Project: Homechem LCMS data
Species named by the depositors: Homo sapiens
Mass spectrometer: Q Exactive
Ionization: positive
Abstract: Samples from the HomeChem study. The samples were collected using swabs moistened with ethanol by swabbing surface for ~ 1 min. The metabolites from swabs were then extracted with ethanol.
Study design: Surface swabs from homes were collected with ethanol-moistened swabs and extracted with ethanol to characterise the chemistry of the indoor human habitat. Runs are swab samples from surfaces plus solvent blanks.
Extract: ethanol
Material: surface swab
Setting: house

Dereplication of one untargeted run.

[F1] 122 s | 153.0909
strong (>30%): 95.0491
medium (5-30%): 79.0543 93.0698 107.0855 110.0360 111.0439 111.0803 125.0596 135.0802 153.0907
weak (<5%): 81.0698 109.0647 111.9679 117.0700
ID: Composition C9H13O2+; not identified further. Estimated probability 1.00.
Fragment ions: 79.0543: C6H7+ loss of C3H6O2 | 93.0698: C7H9+ loss of C2H4O2 | 95.0491: C6H7O+ loss of C3H6O | 107.0855: C8H11+ loss of CH2O2 | 109.0647: C7H9O+ loss of C2H4O | 111.0439: C6H7O2+ loss of C3H6 | 111.0803: C7H11O+ loss of C2H2O | 125.0596: C7H9O2+ loss of C2H4 | 135.0802: C9H11O+ loss of H2O | 153.0907: C9H13O2+ precursor

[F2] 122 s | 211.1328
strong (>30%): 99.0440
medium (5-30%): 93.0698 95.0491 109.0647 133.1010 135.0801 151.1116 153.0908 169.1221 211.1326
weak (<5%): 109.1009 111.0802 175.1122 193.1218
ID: Composition C12H19O3+; not identified further. Estimated probability 1.00.
Fragment ions: 93.0698: C7H9+ | 95.0491: C6H7O+ | 99.0440: C5H7O2+ | 109.0647: C7H9O+ | 133.1010: C10H13+ loss of C2H6O3 | 135.0801: C9H11O+ loss of C3H8O2 | 151.1116: C10H15O+ loss of C2H4O2 | 153.0908: C9H13O2+ loss of C3H6O | 169.1221: C10H17O2+ loss of C2H2O | 211.1326: C12H19O3+ precursor

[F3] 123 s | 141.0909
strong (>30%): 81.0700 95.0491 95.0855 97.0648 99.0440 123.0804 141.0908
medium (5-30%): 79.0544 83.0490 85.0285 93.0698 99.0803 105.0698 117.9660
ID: Composition C8H13O2+; not identified further. Estimated probability 1.00.
Fragment ions: 79.0544: C6H7+ loss of C2H6O2 | 81.0700: C6H9+ loss of C2H4O2 | 83.0490: C5H7O+ loss of C3H6O | 85.0285: C4H5O2+ loss of C4H8 | 93.0698: C7H9+ loss of CH4O2 | 95.0491: C6H7O+ loss of C2H6O | 95.0855: C7H11+ loss of CH2O2 | 97.0648: C6H9O+ loss of C2H4O | 99.0440: C5H7O2+ loss of C3H6 | 99.0803: C6H11O+ loss of C2H2O | 105.0698: C8H9+ loss of 2 H2O | 123.0804: C8H11O+ loss of H2O | 141.0908: C8H13O2+ precursor

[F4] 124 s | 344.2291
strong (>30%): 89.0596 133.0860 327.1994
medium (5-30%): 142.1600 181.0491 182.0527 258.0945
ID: heptaethylene glycol, OCCOCCOCCOCCOCCOCCOCCO; C14H30O8, [M+NH4]+. No standard was run. Class: Organooxygen compounds. Estimated probability 0.91.
Candidates for C14H30O8 [M+NH4]+, with the chance of each: heptaethylene glycol, OCCOCCOCCOCCOCCOCCOCCO 0.91 | none of these 0.09
Fragment ions: 89.0596: C4H9O2+ | 133.0860: C6H13O3+

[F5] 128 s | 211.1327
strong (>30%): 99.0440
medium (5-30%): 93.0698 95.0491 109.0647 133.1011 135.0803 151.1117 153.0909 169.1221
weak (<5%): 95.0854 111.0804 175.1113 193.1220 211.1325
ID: Composition C12H19O3+; not identified further. Estimated probability 1.00.
Fragment ions: 93.0698: C7H9+ | 95.0491: C6H7O+ | 99.0440: C5H7O2+ | 109.0647: C7H9O+ | 133.1011: C10H13+ loss of C2H6O3 | 135.0803: C9H11O+ loss of C3H8O2 | 151.1117: C10H15O+ loss of C2H4O2 | 153.0909: C9H13O2+ loss of C3H6O | 169.1221: C10H17O2+ loss of C2H2O | 211.1325: C12H19O3+ precursor

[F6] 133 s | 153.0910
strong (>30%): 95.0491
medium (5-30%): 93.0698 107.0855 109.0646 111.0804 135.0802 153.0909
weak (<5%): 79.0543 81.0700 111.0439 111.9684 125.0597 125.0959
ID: Composition C9H13O2+; not identified further. Estimated probability 1.00.
Fragment ions: 79.0543: C6H7+ loss of C3H6O2 | 93.0698: C7H9+ loss of C2H4O2 | 95.0491: C6H7O+ loss of C3H6O | 107.0855: C8H11+ loss of CH2O2 | 109.0646: C7H9O+ loss of C2H4O | 111.0439: C6H7O2+ loss of C3H6 | 111.0804: C7H11O+ loss of C2H2O | 125.0597: C7H9O2+ loss of C2H4 | 125.0959: C8H13O+ loss of CO | 135.0802: C9H11O+ loss of H2O | 153.0909: C9H13O2+ precursor

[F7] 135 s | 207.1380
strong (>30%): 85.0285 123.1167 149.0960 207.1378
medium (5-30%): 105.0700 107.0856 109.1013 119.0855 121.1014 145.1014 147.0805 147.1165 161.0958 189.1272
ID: Composition C13H19O2+; not identified further. Estimated probability 0.99.
Fragment ions: 85.0285: C4H5O2+ | 105.0700: C8H9+ | 107.0856: C8H11+ | 109.1013: C8H13+ loss of C5H6O2 | 119.0855: C9H11+ loss of C4H8O2 | 121.1014: C9H13+ loss of C4H6O2 | 123.1167: C9H15+ loss of C4H4O2 | 145.1014: C11H13+ loss of C2H6O2 | 147.0805: C10H11O+ loss of C3H8O | 147.1165: C11H15+ loss of C2H4O2 | 149.0960: C10H13O+ loss of C3H6O | 161.0958: C11H13O+ loss of C2H6O | 189.1272: C13H17O+ loss of H2O | 207.1378: C13H19O2+ precursor

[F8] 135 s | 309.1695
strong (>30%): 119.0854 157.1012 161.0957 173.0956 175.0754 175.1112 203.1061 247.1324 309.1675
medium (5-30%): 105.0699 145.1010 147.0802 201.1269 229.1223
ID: Not annotated.

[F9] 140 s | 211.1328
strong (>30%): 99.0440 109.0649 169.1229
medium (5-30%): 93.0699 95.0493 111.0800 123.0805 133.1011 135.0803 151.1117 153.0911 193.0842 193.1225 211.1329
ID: Composition C12H19O3+; not identified further. Estimated probability 1.00.
Fragment ions: 93.0699: C7H9+ | 95.0493: C6H7O+ | 99.0440: C5H7O2+ | 109.0649: C7H9O+ | 111.0800: C7H11O+ | 123.0805: C8H11O+ loss of C4H8O2 | 133.1011: C10H13+ loss of C2H6O3 | 135.0803: C9H11O+ loss of C3H8O2 | 151.1117: C10H15O+ loss of C2H4O2 | 153.0911: C9H13O2+ loss of C3H6O | 169.1229: C10H17O2+ loss of C2H2O | 193.1225: C12H17O2+ loss of H2O | 211.1329: C12H19O3+ precursor

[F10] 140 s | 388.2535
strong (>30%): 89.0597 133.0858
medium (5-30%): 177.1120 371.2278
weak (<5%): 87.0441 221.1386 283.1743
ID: Octaethylene glycol, OCCOCCOCCOCCOCCOCCOCCOCCO; C16H34O9, [M+NH4]+. No standard was run. Class: Organooxygen compounds. Estimated probability 0.91.
Candidates for C16H34O9 [M+NH4]+, with the chance of each: Octaethylene glycol, OCCOCCOCCOCCOCCOCCOCCOCCO 0.91 | none of these 0.09
Fragment ions: 89.0597: C4H9O2+ | 133.0858: C6H13O3+ | 177.1120: C8H17O4+ | 371.2278: C16H35O9+ loss of NH3

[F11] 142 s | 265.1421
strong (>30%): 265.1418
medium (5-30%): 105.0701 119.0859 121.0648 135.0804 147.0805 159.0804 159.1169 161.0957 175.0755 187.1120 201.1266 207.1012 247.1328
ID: Composition C15H21O4+; not identified further. Estimated probability 1.00.
Fragment ions: 105.0701: C8H9+ | 119.0859: C9H11+ | 121.0648: C8H9O+ | 135.0804: C9H11O+ | 147.0805: C10H11O+ | 159.0804: C11H11O+ | 159.1169: C12H15+ | 161.0957: C11H13O+ | 175.0755: C11H11O2+ loss of C4H10O2 | 187.1120: C13H15O+ loss of C2H6O3 | 201.1266: C14H17O+ loss of CH2O2 + H2O | 207.1012: C12H15O3+ loss of C3H6O | 247.1328: C15H19O3+ loss of H2O | 265.1418: C15H21O4+ precursor

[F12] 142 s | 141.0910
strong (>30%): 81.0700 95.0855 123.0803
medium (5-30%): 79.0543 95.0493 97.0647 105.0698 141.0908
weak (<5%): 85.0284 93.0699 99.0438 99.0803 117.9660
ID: Level 3: related to the [M+H]+ ion of Terrein, CC=CC1=CC(=O)C(O)C1O, with +H2 -O (-13.9793 Da). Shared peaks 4, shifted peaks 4. Formula C8H12O2, [M+H]+. Probably a carbonyl reduced to CH2; the site is not known. Treat the relationship as a lead only.
Fragment ions: 79.0543: C6H7+ loss of C2H6O2 | 81.0700: C6H9+ loss of C2H4O2 | 93.0699: C7H9+ loss of CH4O2 | 95.0493: C6H7O+ loss of C2H6O | 95.0855: C7H11+ loss of CH2O2 | 97.0647: C6H9O+ loss of C2H4O | 105.0698: C8H9+ loss of 2 H2O | 123.0803: C8H11O+ loss of H2O | 141.0908: C8H13O2+ precursor

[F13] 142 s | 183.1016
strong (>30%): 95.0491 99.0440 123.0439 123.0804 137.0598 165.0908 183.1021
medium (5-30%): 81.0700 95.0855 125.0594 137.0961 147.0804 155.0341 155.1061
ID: Composition C10H15O3+; not identified further. Estimated probability 1.00.
Fragment ions: 81.0700: C6H9+ | 95.0491: C6H7O+ loss of C4H8O2 | 95.0855: C7H11+ loss of C3H4O3 | 99.0440: C5H7O2+ loss of C5H8O | 123.0439: C7H7O2+ loss of C3H8O | 123.0804: C8H11O+ loss of C2H4O2 | 125.0594: C7H9O2+ loss of C3H6O | 137.0598: C8H9O2+ loss of C2H6O | 137.0961: C9H13O+ loss of CH2O2 | 147.0804: C10H11O+ loss of 2 H2O | 155.1061: C9H15O2+ loss of CO | 165.0908: C10H13O2+ loss of H2O | 183.1021: C10H15O3+ precursor

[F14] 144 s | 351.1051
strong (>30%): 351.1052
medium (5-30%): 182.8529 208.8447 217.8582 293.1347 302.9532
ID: Not annotated.

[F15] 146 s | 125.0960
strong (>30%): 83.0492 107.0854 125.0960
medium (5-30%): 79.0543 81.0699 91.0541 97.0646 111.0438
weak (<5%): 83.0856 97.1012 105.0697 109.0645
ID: Composition C8H13O+; not identified further. Class: Organooxygen compounds. Estimated probability 1.00.
Fragment ions: 79.0543: C6H7+ loss of C2H6O | 81.0699: C6H9+ loss of C2H4O | 83.0492: C5H7O+ loss of C3H6 | 91.0541: C7H7+ loss of CH6O | 97.0646: C6H9O+ loss of C2H4 | 107.0854: C8H11+ loss of H2O | 109.0645: C7H9O+ loss of CH4 | 125.0960: C8H13O+ precursor

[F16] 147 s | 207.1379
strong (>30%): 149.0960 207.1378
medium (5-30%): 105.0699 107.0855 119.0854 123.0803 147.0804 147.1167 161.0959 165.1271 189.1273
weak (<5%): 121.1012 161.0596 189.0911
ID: Composition C13H19O2+; not identified further. Estimated probability 1.00.
Fragment ions: 105.0699: C8H9+ | 107.0855: C8H11+ | 119.0854: C9H11+ loss of C4H8O2 | 121.1012: C9H13+ loss of C4H6O2 | 123.0803: C8H11O+ loss of C5H8O | 147.0804: C10H11O+ loss of C3H8O | 147.1167: C11H15+ loss of C2H4O2 | 149.0960: C10H13O+ loss of C3H6O | 161.0959: C11H13O+ loss of C2H6O | 165.1271: C11H17O+ loss of C2H2O | 189.1273: C13H17O+ loss of H2O | 207.1378: C13H19O2+ precursor

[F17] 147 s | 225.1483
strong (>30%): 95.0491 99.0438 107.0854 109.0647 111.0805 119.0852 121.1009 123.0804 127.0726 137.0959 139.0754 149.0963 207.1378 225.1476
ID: Ion C13H21O3+, likely [M+H]+ of C13H20O3; structure open. Estimated probability 0.76.
Fragment ions: 95.0491: C6H7O+ | 99.0438: C5H7O2+ | 107.0854: C8H11+ | 109.0647: C7H9O+ | 111.0805: C7H11O+ | 119.0852: C9H11+ | 121.1009: C9H13+ | 123.0804: C8H11O+ | 137.0959: C9H13O+ loss of C4H8O2 | 139.0754: C8H11O2+ loss of C5H10O | 149.0963: C10H13O+ loss of C3H8O2 | 207.1378: C13H19O2+ loss of H2O | 225.1476: C13H21O3+ precursor

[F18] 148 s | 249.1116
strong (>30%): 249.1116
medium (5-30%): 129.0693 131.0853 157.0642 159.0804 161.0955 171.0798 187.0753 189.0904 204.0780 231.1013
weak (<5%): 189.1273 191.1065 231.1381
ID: Composition C14H17O4+; not identified further. Estimated probability 1.00.
Fragment ions: 129.0693: C10H9+ | 131.0853: C10H11+ | 157.0642: C11H9O+ loss of C3H8O3 | 159.0804: C11H11O+ loss of C3H6O3 | 161.0955: C11H13O+ loss of C3H4O3 | 171.0798: C12H11O+ loss of C2H6O3 | 187.0753: C12H11O2+ loss of C2H6O2 | 189.0904: C12H13O2+ loss of C2H4O2 | 191.1065: C12H15O2+ loss of C2H2O2 | 204.0780: C12H12O3+• | 231.1013: C14H15O3+ loss of H2O | 249.1116: C14H17O4+ precursor

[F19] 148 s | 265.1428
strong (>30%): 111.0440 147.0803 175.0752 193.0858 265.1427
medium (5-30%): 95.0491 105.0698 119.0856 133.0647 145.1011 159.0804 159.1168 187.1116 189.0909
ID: Composition C15H21O4+; not identified further. Estimated probability 1.00.
Fragment ions: 95.0491: C6H7O+ | 105.0698: C8H9+ | 111.0440: C6H7O2+ | 119.0856: C9H11+ | 133.0647: C9H9O+ | 145.1011: C11H13+ | 147.0803: C10H11O+ | 159.0804: C11H11O+ | 159.1168: C12H15+ | 175.0752: C11H11O2+ loss of C4H10O2 | 187.1116: C13H15O+ loss of C2H6O3 | 189.0909: C12H13O2+ loss of C3H8O2 | 193.0858: C11H13O3+ loss of C4H8O | 265.1427: C15H21O4+ precursor

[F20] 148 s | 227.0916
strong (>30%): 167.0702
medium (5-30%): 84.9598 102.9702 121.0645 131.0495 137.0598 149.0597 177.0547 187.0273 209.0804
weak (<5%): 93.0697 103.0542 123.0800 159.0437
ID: Ion C11H15O5+, likely [M+H]+ of C11H14O5; structure open. Estimated probability 0.95.
Fragment ions: 121.0645: C8H9O+ | 123.0800: C8H11O+ | 131.0495: C9H7O+ loss of C2H8O4 | 137.0598: C8H9O2+ loss of C3H6O3 | 149.0597: C9H9O2+ loss of C2H6O3 | 167.0702: C9H11O3+ loss of C2H4O2 | 177.0547: C10H9O3+ loss of CH6O2 | 209.0804: C11H13O4+ loss of H2O

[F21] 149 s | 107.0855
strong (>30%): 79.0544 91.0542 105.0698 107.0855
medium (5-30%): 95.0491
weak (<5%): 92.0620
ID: Composition C8H11+; not identified further. Estimated probability 1.00.
Fragment ions: 79.0544: C6H7+ loss of C2H4 | 91.0542: C7H7+ loss of CH4 | 107.0855: C8H11+ precursor

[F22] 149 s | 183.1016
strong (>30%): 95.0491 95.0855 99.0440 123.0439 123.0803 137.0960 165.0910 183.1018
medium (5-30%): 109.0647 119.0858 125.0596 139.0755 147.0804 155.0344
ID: Composition C10H15O3+; not identified further. Estimated probability 1.00.
Fragment ions: 95.0491: C6H7O+ loss of C4H8O2 | 95.0855: C7H11+ loss of C3H4O3 | 99.0440: C5H7O2+ loss of C5H8O | 109.0647: C7H9O+ loss of C3H6O2 | 119.0858: C9H11+ loss of CH2O2 + H2O | 123.0439: C7H7O2+ loss of C3H8O | 123.0803: C8H11O+ loss of C2H4O2 | 125.0596: C7H9O2+ loss of C3H6O | 137.0960: C9H13O+ loss of CH2O2 | 139.0755: C8H11O2+ loss of C2H4O | 147.0804: C10H11O+ loss of 2 H2O | 165.0910: C10H13O2+ loss of H2O | 183.1018: C10H15O3+ precursor

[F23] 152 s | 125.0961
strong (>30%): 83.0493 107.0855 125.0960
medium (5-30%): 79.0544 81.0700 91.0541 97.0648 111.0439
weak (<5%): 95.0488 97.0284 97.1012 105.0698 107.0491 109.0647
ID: Composition C8H13O+; not identified further. Class: Organooxygen compounds. Estimated probability 1.00.
Fragment ions: 79.0544: C6H7+ loss of C2H6O | 81.0700: C6H9+ loss of C2H4O | 83.0493: C5H7O+ loss of C3H6 | 91.0541: C7H7+ loss of CH6O | 95.0488: C6H7O+ loss of C2H6 | 97.0648: C6H9O+ loss of C2H4 | 97.1012: C7H13+ loss of CO | 107.0855: C8H11+ loss of H2O | 109.0647: C7H9O+ loss of CH4 | 125.0960: C8H13O+ precursor

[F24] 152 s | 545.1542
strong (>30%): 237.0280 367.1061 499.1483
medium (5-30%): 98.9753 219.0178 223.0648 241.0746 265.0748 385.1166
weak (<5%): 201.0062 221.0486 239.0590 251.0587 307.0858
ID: No confident match or formula.

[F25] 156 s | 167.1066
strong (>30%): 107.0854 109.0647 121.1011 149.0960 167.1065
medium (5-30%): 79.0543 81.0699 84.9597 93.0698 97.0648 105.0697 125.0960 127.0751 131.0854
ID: Composition C10H15O2+; not identified further. Estimated probability 1.00.
Fragment ions: 79.0543: C6H7+ loss of C4H8O2 | 81.0699: C6H9+ loss of C4H6O2 | 93.0698: C7H9+ loss of C3H6O2 | 97.0648: C6H9O+ loss of C4H6O | 105.0697: C8H9+ loss of C2H6O2 | 107.0854: C8H11+ loss of C2H4O2 | 109.0647: C7H9O+ loss of C3H6O | 121.1011: C9H13+ loss of CH2O2 | 125.0960: C8H13O+ loss of C2H2O | 127.0751: C7H11O2+ loss of C3H4 | 131.0854: C10H11+ loss of 2 H2O | 149.0960: C10H13O+ loss of H2O | 167.1065: C10H15O2+ precursor

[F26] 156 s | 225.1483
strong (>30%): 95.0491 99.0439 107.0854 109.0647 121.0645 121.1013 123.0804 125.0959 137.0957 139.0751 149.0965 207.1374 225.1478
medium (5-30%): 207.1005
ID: Ion C13H21O3+, likely [M+H]+ of C13H20O3; structure open. Estimated probability 0.88.
Fragment ions: 95.0491: C6H7O+ | 99.0439: C5H7O2+ | 107.0854: C8H11+ | 109.0647: C7H9O+ | 121.0645: C8H9O+ | 121.1013: C9H13+ | 123.0804: C8H11O+ | 125.0959: C8H13O+ | 137.0957: C9H13O+ loss of C4H8O2 | 139.0751: C8H11O2+ loss of C5H10O | 149.0965: C10H13O+ loss of C3H8O2 | 207.1374: C13H19O2+ loss of H2O | 225.1478: C13H21O3+ precursor

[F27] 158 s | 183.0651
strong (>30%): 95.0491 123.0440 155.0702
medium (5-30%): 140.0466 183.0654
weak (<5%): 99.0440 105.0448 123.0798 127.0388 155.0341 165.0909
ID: Ion C9H11O4+, likely [M+H]+ of C9H10O4; structure open. Estimated probability 0.96.
Candidates for C9H10O4 [M+H]+, with the chance of each: Syringaldehyde, COc1cc(C=O)cc(OC)c1O 0.28 | 5-hydroxy-2,4-dimethoxybenzaldehyde, COc1cc(OC)c(C=O)cc1O 0.03 | 4-hydroxy-2,5-dimethoxybenzaldehyde, COc1cc(C=O)c(OC)cc1O 0.03 | none of these 0.66
Fragment ions: 95.0491: C6H7O+ loss of C3H4O3 | 99.0440: C5H7O2+ loss of C4H4O2 | 123.0440: C7H7O2+ loss of C2H4O2 | 140.0466: C7H8O3+• | 155.0341: C7H7O4+ loss of C2H4 | 155.0702: C8H11O3+ loss of CO | 183.0654: C9H11O4+ precursor

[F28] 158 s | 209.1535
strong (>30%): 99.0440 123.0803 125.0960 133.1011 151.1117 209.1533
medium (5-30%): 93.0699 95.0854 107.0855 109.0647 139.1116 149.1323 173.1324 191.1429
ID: Composition C13H21O2+; not identified further. Estimated probability 1.00.
Fragment ions: 93.0699: C7H9+ | 95.0854: C7H11+ | 99.0440: C5H7O2+ | 107.0855: C8H11+ | 109.0647: C7H9O+ | 123.0803: C8H11O+ loss of C5H10O | 125.0960: C8H13O+ loss of C5H8O | 133.1011: C10H13+ loss of C3H8O2 | 139.1116: C9H15O+ loss of C4H6O | 149.1323: C11H17+ loss of C2H4O2 | 151.1117: C10H15O+ loss of C3H6O | 173.1324: C13H17+ loss of 2 H2O | 191.1429: C13H19O+ loss of H2O | 209.1533: C13H21O2+ precursor

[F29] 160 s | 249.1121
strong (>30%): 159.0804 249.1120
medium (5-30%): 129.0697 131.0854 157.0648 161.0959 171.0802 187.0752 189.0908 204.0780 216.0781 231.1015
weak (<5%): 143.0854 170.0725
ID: Composition C14H17O4+; not identified further. Estimated probability 1.00.
Fragment ions: 129.0697: C10H9+ | 131.0854: C10H11+ | 143.0854: C11H11+ | 157.0648: C11H9O+ loss of C3H8O3 | 159.0804: C11H11O+ loss of C3H6O3 | 161.0959: C11H13O+ loss of C3H4O3 | 170.0725: C12H10O+• | 171.0802: C12H11O+ loss of C2H6O3 | 187.0752: C12H11O2+ loss of C2H6O2 | 189.0908: C12H13O2+ loss of C2H4O2 | 204.0780: C12H12O3+• | 216.0781: C13H12O3+• | 231.1015: C14H15O3+ loss of H2O | 249.1120: C14H17O4+ precursor

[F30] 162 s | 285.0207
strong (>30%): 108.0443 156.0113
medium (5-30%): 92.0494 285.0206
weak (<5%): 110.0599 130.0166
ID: Level 2: Sulfachloropyridazine | C10H9ClN4O2S | [M+H]+ | Nc1ccc(S(=O)(=O)Nc2ccc(Cl)nn2)cc1. Class: Benzenoids > Benzene and substituted derivatives.
Fragment ions: 92.0494: C6H6N+ | 108.0443: C6H6NO+ | 110.0599: C6H8NO+ | 130.0166: C4H5ClN3+ | 156.0113: C6H6NO2S+ | 285.0206: C10H10ClN4O2S+ precursor

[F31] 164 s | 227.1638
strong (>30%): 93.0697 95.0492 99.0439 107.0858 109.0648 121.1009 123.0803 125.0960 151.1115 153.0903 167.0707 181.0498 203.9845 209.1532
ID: Ion C13H23O3+, likely [M+H]+ of C13H22O3; structure open. Estimated probability 0.93.
Fragment ions: 93.0697: C7H9+ | 95.0492: C6H7O+ | 99.0439: C5H7O2+ | 107.0858: C8H11+ | 109.0648: C7H9O+ | 121.1009: C9H13+ | 123.0803: C8H11O+ | 125.0960: C8H13O+ | 151.1115: C10H15O+ loss of C3H8O2 | 153.0903: C9H13O2+ loss of C4H10O | 209.1532: C13H21O2+ loss of H2O

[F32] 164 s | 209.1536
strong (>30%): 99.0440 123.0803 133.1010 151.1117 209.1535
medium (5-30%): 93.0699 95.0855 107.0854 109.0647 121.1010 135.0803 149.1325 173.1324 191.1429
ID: Composition C13H21O2+; not identified further. Estimated probability 1.00.
Fragment ions: 93.0699: C7H9+ | 95.0855: C7H11+ | 99.0440: C5H7O2+ | 107.0854: C8H11+ | 109.0647: C7H9O+ | 121.1010: C9H13+ loss of C4H8O2 | 123.0803: C8H11O+ loss of C5H10O | 133.1010: C10H13+ loss of C3H8O2 | 135.0803: C9H11O+ loss of C4H10O | 149.1325: C11H17+ loss of C2H4O2 | 151.1117: C10H15O+ loss of C3H6O | 173.1324: C13H17+ loss of 2 H2O | 191.1429: C13H19O+ loss of H2O | 209.1535: C13H21O2+ precursor

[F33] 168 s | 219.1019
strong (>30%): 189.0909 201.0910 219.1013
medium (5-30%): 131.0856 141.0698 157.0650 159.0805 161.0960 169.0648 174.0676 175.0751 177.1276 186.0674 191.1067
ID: Composition C13H15O3+; not identified further. Estimated probability 1.00.
Fragment ions: 131.0856: C10H11+ loss of C3H4O3 | 141.0698: C11H9+ loss of C2H6O3 | 157.0650: C11H9O+ loss of C2H6O2 | 159.0805: C11H11O+ loss of C2H4O2 | 161.0960: C11H13O+ loss of C2H2O2 | 169.0648: C12H9O+ loss of CH6O2 | 174.0676: C11H10O2+• | 175.0751: C11H11O2+ loss of C2H4O | 186.0674: C12H10O2+• | 189.0909: C12H13O2+ loss of CH2O | 191.1067: C12H15O2+ loss of CO | 201.0910: C13H13O2+ loss of H2O | 219.1013: C13H15O3+ precursor
